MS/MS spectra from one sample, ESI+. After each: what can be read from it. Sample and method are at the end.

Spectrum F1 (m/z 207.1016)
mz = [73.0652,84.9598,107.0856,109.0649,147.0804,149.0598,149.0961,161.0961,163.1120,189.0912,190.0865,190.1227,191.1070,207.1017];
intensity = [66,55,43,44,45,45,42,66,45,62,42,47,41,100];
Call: Ion formula C12H15O3+; adduct and structure open. Estimated probability 0.99. tR 6 s.
Fragment ions: 73.0652 = C4H9O+ | 107.0856 = C8H11+ | 109.0649 = C7H9O+ (C5H6O2 lost) | 147.0804 = C10H11O+ (C2H4O2 lost) | 149.0598 = C9H9O2+ (C3H6O lost) | 149.0961 = C10H13O+ (C2H2O2 lost) | 161.0961 = C11H13O+ (CH2O2 lost) | 163.1120 = C11H15O+ (CO2 lost) | 189.0912 = C12H13O2+ (H2O lost) | 207.1017 = C12H15O3+ precursor

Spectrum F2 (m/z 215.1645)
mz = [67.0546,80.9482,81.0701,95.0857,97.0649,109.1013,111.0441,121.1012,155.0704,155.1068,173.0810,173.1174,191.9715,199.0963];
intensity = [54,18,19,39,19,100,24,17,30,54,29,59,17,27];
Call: C12H23O3+; most likely C12H22O3 as [M+H]+. No structure assigned. Estimated probability 0.98. tR 7 s.
Fragment ions: 67.0546 = C5H7+ | 81.0701 = C6H9+ | 95.0857 = C7H11+ | 97.0649 = C6H9O+ | 109.1013 = C8H13+ | 111.0441 = C6H7O2+ | 121.1012 = C9H13+ (C3H10O3 lost) | 155.1068 = C9H15O2+ (C3H8O lost) | 173.1174 = C9H17O3+ (C3H6 lost)

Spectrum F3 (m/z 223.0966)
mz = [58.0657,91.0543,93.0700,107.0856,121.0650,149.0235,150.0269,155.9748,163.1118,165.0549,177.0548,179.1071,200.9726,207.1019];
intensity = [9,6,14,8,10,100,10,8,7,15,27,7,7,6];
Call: Ion formula C12H15O4+; adduct and structure open. Estimated probability 1.00. tR 7 s.
Fragment ions: 91.0543 = C7H7+ | 93.0700 = C7H9+ | 107.0856 = C8H11+ | 121.0650 = C8H9O+ | 149.0235 = C8H5O3+ (C4H10O lost) | 165.0549 = C9H9O3+ (C3H6O lost) | 177.0548 = C10H9O3+ (C2H6O lost) | 179.1071 = C11H15O2+ (CO2 lost)

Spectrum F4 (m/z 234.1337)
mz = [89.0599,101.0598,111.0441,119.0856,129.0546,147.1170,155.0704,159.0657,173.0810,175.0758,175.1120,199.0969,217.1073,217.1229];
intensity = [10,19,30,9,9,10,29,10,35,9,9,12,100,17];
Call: Ion formula C10H20NO5+; adduct and structure open. Estimated probability 1.00. tR 8 s.
Fragment ions: 89.0599 = C4H9O2+ | 101.0598 = C5H9O2+ | 111.0441 = C6H7O2+ | 119.0856 = C9H11+ | 129.0546 = C6H9O3+ | 155.0704 = C8H11O3+ (C2H9NO2 lost) | 159.0657 = C7H11O4+ (C3H9NO lost) | 173.0810 = C8H13O4+ (C2H7NO lost) | 199.0969 = C10H15O4+ (H2O + NH3 lost) | 217.1073 = C10H17O5+ (NH3 lost)

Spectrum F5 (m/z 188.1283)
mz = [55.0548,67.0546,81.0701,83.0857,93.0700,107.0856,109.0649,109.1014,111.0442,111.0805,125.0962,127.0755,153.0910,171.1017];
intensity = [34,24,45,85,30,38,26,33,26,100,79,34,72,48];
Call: C9H18NO3+; most likely C9H14O3 as [M+NH4]+. No structure assigned. Estimated probability 0.95. tR 8 s.
Fragment ions: 55.0548 = C4H7+ | 67.0546 = C5H7+ | 81.0701 = C6H9+ | 83.0857 = C6H11+ | 93.0700 = C7H9+ (C2H9NO3 lost) | 107.0856 = C8H11+ (CH7NO3 lost) | 109.0649 = C7H9O+ (C2H9NO2 lost) | 109.1014 = C8H13+ (CH5NO3 lost) | 111.0442 = C6H7O2+ (C3H11NO lost) | 111.0805 = C7H11O+ (C2H7NO2 lost) | 125.0962 = C8H13O+ (CH5NO2 lost) | 127.0755 = C7H11O2+ (C2H7NO lost) | 153.0910 = C9H13O2+ (H2O + NH3 lost) | 171.1017 = C9H15O3+ (NH3 lost)

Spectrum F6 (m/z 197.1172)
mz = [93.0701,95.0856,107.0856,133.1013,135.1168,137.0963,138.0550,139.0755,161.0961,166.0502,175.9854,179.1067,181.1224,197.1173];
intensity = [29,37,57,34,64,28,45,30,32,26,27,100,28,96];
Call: Ion formula C11H17O3+; adduct and structure open. Estimated probability 1.00. tR 13 s.
Fragment ions: 93.0701 = C7H9+ | 95.0856 = C7H11+ | 107.0856 = C8H11+ (C3H6O3 lost) | 133.1013 = C10H13+ (CH2O2 + H2O lost) | 135.1168 = C10H15+ (CH2O3 lost) | 137.0963 = C9H13O+ (C2H4O2 lost) | 139.0755 = C8H11O2+ (C3H6O lost) | 161.0961 = C11H13O+ (2 H2O lost) | 179.1067 = C11H15O2+ (H2O lost) | 197.1173 = C11H17O3+ precursor

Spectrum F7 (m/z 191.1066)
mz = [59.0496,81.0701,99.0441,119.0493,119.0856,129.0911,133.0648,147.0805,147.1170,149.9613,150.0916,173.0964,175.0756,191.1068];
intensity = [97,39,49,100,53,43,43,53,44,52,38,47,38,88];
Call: Ion formula C12H15O2+; adduct and structure open. Estimated probability 0.97. tR 21 s.
Fragment ions: 59.0496 = C3H7O+ | 81.0701 = C6H9+ | 99.0441 = C5H7O2+ (C7H8 lost) | 119.0493 = C8H7O+ (C4H8O lost) | 119.0856 = C9H11+ (C3H4O2 lost) | 133.0648 = C9H9O+ (C3H6O lost) | 147.0805 = C10H11O+ (C2H4O lost) | 147.1170 = C11H15+ (CO2 lost) | 173.0964 = C12H13O+ (H2O lost) | 175.0756 = C11H11O2+ (CH4 lost) | 191.1068 = C12H15O2+ precursor

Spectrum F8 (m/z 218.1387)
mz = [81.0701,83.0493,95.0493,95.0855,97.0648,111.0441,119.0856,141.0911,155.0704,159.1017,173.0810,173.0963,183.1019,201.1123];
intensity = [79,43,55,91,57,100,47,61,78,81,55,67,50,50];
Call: Ion formula C10H20NO4+; adduct and structure open. Estimated probability 1.00. tR 22 s.
Fragment ions: 81.0701 = C6H9+ | 83.0493 = C5H7O+ | 95.0493 = C6H7O+ | 95.0855 = C7H11+ | 97.0648 = C6H9O+ | 111.0441 = C6H7O2+ | 119.0856 = C9H11+ (CH9NO4 lost) | 141.0911 = C8H13O2+ (C2H7NO2 lost) | 155.0704 = C8H11O3+ (C2H9NO lost) | 159.1017 = C8H15O3+ (C2H5NO lost) | 173.0810 = C8H13O4+ (C2H7N lost) | 183.1019 = C10H15O3+ (H2O + NH3 lost) | 201.1123 = C10H17O4+ (NH3 lost)

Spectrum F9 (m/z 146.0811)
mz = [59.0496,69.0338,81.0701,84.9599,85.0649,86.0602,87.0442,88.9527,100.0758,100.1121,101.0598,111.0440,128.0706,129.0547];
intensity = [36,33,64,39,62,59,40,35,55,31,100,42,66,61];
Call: C6H12NO3+; most likely C6H11NO3 as [M+H]+. No structure assigned. Estimated probability 0.84. tR 25 s.
Fragment ions: 59.0496 = C3H7O+ (C3H5NO2 lost) | 69.0338 = C4H5O+ (C2H7NO2 lost) | 85.0649 = C5H9O+ (CH3NO2 lost) | 86.0602 = C4H8NO+ (C2H4O2 lost) | 87.0442 = C4H7O2+ (C2H5NO lost) | 100.0758 = C5H10NO+ (CH2O2 lost) | 101.0598 = C5H9O2+ (CH3NO lost) | 111.0440 = C6H7O2+ (H2O + NH3 lost) | 128.0706 = C6H10NO2+ (H2O lost) | 129.0547 = C6H9O3+ (NH3 lost)

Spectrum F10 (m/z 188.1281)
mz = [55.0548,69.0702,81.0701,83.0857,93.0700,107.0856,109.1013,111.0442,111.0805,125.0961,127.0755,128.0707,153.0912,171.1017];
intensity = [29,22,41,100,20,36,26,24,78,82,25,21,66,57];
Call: Ion formula C9H18NO3+; adduct and structure open. Estimated probability 1.00. tR 30 s.
Fragment ions: 55.0548 = C4H7+ | 69.0702 = C5H9+ | 81.0701 = C6H9+ | 83.0857 = C6H11+ | 93.0700 = C7H9+ (C2H9NO3 lost) | 107.0856 = C8H11+ (CH7NO3 lost) | 109.1013 = C8H13+ (CH5NO3 lost) | 111.0442 = C6H7O2+ (C3H11NO lost) | 111.0805 = C7H11O+ (C2H7NO2 lost) | 125.0961 = C8H13O+ (CH5NO2 lost) | 127.0755 = C7H11O2+ (C2H7NO lost) | 153.0912 = C9H13O2+ (H2O + NH3 lost) | 171.1017 = C9H15O3+ (NH3 lost)

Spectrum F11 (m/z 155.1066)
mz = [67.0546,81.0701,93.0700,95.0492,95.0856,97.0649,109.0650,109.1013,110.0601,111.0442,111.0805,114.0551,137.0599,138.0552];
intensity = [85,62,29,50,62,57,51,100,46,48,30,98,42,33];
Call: C9H15O2+; most likely C9H14O2 as [M+H]+. No structure assigned. Estimated probability 0.97. tR 30 s.
Fragment ions: 67.0546 = C5H7+ (C4H8O2 lost) | 81.0701 = C6H9+ (C3H6O2 lost) | 93.0700 = C7H9+ (C2H6O2 lost) | 95.0492 = C6H7O+ (C3H8O lost) | 95.0856 = C7H11+ (C2H4O2 lost) | 97.0649 = C6H9O+ (C3H6O lost) | 109.0650 = C7H9O+ (C2H6O lost) | 109.1013 = C8H13+ (CH2O2 lost) | 111.0442 = C6H7O2+ (C3H8 lost) | 111.0805 = C7H11O+ (C2H4O lost)

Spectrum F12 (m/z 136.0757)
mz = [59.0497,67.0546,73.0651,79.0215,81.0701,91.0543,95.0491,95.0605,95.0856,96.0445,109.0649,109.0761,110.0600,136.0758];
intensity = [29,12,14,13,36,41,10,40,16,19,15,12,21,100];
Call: Ion formula C8H10NO+; adduct and structure open. Estimated probability 0.96. tR 33 s.
Fragment ions: 59.0497 = C3H7O+ (C5H3N lost) | 67.0546 = C5H7+ (C3H3NO lost) | 81.0701 = C6H9+ (C2HNO lost) | 91.0543 = C7H7+ (CH3NO lost) | 95.0491 = C6H7O+ (C2H3N lost) | 96.0445 = C5H6NO+ (C3H4 lost) | 109.0649 = C7H9O+ (HCN lost) | 110.0600 = C6H8NO+ (C2H2 lost) | 136.0758 = C8H10NO+ precursor

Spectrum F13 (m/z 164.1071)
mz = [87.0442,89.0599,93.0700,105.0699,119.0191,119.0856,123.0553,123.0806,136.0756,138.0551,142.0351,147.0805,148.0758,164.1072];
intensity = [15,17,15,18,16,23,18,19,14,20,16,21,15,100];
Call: Ion formula C10H14NO+; adduct and structure open. Estimated probability 0.97. tR 34 s.
Fragment ions: 93.0700 = C7H9+ (C3H5NO lost) | 105.0699 = C8H9+ (C2H5NO lost) | 119.0856 = C9H11+ (CH3NO lost) | 123.0806 = C8H11O+ (C2H3N lost) | 136.0756 = C8H10NO+ (C2H4 lost) | 147.0805 = C10H11O+ (NH3 lost) | 148.0758 = C9H10NO+ (CH4 lost) | 164.1072 = C10H14NO+ precursor

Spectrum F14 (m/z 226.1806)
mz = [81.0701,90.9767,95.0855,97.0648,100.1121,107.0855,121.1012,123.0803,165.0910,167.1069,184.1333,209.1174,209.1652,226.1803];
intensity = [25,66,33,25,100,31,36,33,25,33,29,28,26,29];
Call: Ion formula C13H24NO2+; adduct and structure open. Estimated probability 0.92. tR 34 s.
Fragment ions: 81.0701 = C6H9+ | 95.0855 = C7H11+ | 97.0648 = C6H9O+ | 107.0855 = C8H11+ | 121.1012 = C9H13+ | 123.0803 = C8H11O+ | 167.1069 = C10H15O2+ (C3H9N lost) | 184.1333 = C10H18NO2+ (C3H6 lost) | 226.1803 = C13H24NO2+ precursor

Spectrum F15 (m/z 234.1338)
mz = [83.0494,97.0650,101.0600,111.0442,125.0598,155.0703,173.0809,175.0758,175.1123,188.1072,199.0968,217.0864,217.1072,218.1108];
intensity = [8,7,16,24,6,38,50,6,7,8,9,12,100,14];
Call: Ion formula C10H20NO5+; adduct and structure open. Estimated probability 1.00. tR 42 s.
Fragment ions: 83.0494 = C5H7O+ | 97.0650 = C6H9O+ | 101.0600 = C5H9O2+ | 111.0442 = C6H7O2+ | 125.0598 = C7H9O2+ | 155.0703 = C8H11O3+ (C2H9NO2 lost) | 173.0809 = C8H13O4+ (C2H7NO lost) | 199.0968 = C10H15O4+ (H2O + NH3 lost) | 217.1072 = C10H17O5+ (NH3 lost)

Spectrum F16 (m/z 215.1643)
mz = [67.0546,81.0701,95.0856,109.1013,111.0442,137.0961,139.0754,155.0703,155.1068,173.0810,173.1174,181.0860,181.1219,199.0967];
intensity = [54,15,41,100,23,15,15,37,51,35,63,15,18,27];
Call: C12H23O3+; most likely C12H22O3 as [M+H]+. No structure assigned. Estimated probability 0.98. tR 42 s.
Fragment ions: 67.0546 = C5H7+ | 81.0701 = C6H9+ | 95.0856 = C7H11+ | 109.1013 = C8H13+ | 111.0442 = C6H7O2+ | 137.0961 = C9H13O+ (C3H10O2 lost) | 155.1068 = C9H15O2+ (C3H8O lost) | 173.1174 = C9H17O3+ (C3H6 lost) | 181.1219 = C11H17O2+ (CH6O lost)

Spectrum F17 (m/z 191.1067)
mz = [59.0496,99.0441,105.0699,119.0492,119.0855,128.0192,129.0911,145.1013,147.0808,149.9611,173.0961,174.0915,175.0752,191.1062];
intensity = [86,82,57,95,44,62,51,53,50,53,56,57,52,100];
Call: Level 4: C12H15O2+. tR 45 s.
Fragment ions: 59.0496 = C3H7O+ | 99.0441 = C5H7O2+ (C7H8 lost) | 105.0699 = C8H9+ (C4H6O2 lost) | 119.0492 = C8H7O+ (C4H8O lost) | 119.0855 = C9H11+ (C3H4O2 lost) | 145.1013 = C11H13+ (CH2O2 lost) | 147.0808 = C10H11O+ (C2H4O lost) | 173.0961 = C12H13O+ (H2O lost) | 175.0752 = C11H11O2+ (CH4 lost) | 191.1062 = C12H15O2+ precursor

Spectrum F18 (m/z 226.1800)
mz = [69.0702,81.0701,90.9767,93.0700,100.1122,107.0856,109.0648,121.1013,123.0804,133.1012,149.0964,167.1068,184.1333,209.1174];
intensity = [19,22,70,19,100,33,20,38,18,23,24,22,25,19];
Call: Ion formula C13H24NO2+; adduct and structure open. Estimated probability 0.92. tR 59 s.
Fragment ions: 69.0702 = C5H9+ | 81.0701 = C6H9+ | 93.0700 = C7H9+ | 107.0856 = C8H11+ | 109.0648 = C7H9O+ | 121.1013 = C9H13+ | 123.0804 = C8H11O+ | 133.1012 = C10H13+ (C3H11NO2 lost) | 149.0964 = C10H13O+ (C3H11NO lost) | 167.1068 = C10H15O2+ (C3H9N lost) | 184.1333 = C10H18NO2+ (C3H6 lost)

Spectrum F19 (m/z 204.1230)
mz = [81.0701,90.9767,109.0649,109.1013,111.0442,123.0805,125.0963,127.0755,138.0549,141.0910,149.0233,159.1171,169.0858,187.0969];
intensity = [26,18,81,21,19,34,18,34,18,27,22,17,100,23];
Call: C9H18NO4+; most likely C9H14O4 as [M+NH4]+. No structure assigned. Estimated probability 0.98. tR 60 s.
Candidates for C9H14O4 [M+NH4]+, with the chance of each: 0.19 1,1-Cyclopentanediacetic acid, O=C(O)CC1(CC(=O)O)CCCC1 | 0.81 none of these
Fragment ions: 81.0701 = C6H9+ | 109.0649 = C7H9O+ (C2H9NO3 lost) | 109.1013 = C8H13+ (CH5NO4 lost) | 111.0442 = C6H7O2+ (C3H11NO2 lost) | 123.0805 = C8H11O+ (CH7NO3 lost) | 125.0963 = C8H13O+ (CH5NO3 lost) | 127.0755 = C7H11O2+ (C2H7NO2 lost) | 141.0910 = C8H13O2+ (CH5NO2 lost) | 169.0858 = C9H13O3+ (H2O + NH3 lost) | 187.0969 = C9H15O4+ (NH3 lost)

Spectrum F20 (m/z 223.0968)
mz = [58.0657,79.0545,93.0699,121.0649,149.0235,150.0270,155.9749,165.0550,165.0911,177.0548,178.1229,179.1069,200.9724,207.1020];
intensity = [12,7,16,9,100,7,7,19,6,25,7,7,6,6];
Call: Ion formula C12H15O4+; adduct and structure open. Estimated probability 1.00. tR 63 s.
Fragment ions: 79.0545 = C6H7+ | 93.0699 = C7H9+ | 121.0649 = C8H9O+ | 149.0235 = C8H5O3+ (C4H10O lost) | 165.0550 = C9H9O3+ (C3H6O lost) | 165.0911 = C10H13O2+ (C2H2O2 lost) | 177.0548 = C10H9O3+ (C2H6O lost) | 179.1069 = C11H15O2+ (CO2 lost)

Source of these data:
Instrument: Q Exactive
Run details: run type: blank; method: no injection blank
